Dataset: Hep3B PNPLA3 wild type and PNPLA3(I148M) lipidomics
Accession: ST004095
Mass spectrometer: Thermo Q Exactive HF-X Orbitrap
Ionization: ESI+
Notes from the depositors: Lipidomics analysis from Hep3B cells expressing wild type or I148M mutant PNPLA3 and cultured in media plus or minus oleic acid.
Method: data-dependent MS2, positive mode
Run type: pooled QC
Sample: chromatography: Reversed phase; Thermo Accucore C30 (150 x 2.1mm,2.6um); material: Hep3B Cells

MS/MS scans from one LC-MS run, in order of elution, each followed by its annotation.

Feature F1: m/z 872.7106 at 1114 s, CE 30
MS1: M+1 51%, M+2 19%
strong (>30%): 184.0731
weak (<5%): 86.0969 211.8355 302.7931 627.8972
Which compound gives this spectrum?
Fragments are those of a phosphatidylcholine. Mass fits PC 42:1, C50H98NO8P, as [M+H]+. Sum composition; the individual chains are not resolved.

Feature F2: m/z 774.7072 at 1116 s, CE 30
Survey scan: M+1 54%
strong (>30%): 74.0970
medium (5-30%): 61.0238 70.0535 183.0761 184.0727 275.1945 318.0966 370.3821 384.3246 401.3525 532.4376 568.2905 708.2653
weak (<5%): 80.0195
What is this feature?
Unassigned.

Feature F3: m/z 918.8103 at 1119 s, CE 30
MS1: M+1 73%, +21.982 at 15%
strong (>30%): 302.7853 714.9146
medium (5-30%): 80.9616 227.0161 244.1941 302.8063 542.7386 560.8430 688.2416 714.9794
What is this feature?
No confident match or formula.

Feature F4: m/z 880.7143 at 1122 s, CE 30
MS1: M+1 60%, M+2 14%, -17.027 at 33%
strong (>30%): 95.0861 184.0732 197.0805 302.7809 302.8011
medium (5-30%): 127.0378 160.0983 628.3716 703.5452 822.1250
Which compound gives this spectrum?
ether phosphatidylcholine; PC O-44:4; C52H98NO7P; [M+H]+.

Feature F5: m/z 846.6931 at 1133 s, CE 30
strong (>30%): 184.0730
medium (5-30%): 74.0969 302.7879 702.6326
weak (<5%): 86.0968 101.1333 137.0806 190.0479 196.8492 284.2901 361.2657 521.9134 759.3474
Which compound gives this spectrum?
Fragments are those of a phosphatidylcholine. Mass fits PC 40:0, C48H96NO8P, as [M+H]+.

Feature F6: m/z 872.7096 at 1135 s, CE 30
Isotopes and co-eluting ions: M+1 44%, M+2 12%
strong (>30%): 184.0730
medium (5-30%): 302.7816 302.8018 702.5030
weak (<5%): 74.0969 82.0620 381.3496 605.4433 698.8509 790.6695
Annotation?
Level 3: PC 42:1 | C50H98NO8P | [M+H]+.

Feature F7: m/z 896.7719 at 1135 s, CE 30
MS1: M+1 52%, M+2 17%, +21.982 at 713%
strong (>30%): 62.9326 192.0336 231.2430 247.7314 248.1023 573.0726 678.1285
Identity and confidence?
Unknown.

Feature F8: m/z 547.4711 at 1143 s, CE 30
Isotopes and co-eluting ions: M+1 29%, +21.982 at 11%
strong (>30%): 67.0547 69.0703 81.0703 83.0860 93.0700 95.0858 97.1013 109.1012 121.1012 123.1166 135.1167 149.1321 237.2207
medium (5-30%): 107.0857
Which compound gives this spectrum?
The ion is C35H63O4+. Class: Glycerolipids. (p = 0.99)

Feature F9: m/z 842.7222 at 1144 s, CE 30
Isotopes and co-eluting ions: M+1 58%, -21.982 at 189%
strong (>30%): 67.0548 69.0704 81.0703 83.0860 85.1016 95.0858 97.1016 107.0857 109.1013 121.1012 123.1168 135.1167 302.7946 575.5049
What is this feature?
Best ion formula, uncertain: C53H96NO6+.

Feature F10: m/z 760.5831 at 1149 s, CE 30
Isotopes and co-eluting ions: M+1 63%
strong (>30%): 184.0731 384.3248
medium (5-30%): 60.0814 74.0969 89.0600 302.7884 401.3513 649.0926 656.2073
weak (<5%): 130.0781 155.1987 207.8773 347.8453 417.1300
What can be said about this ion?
PC 34:1, C42H82NO8P, [M+H]+; phosphatidylcholine by its class-specific fragments.

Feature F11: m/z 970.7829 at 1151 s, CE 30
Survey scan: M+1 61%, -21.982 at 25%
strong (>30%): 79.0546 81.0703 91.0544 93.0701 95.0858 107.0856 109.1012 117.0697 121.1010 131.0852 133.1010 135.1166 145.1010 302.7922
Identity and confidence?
Best ion formula, uncertain: C63H104NO6+.

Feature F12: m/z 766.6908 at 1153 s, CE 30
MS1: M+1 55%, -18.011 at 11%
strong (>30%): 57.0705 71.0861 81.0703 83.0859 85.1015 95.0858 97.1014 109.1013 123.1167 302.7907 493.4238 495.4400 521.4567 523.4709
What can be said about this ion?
triacylglycerol; TG 44:1; C47H88O6; [M+NH4]+. Sum composition; the individual chains are not resolved.
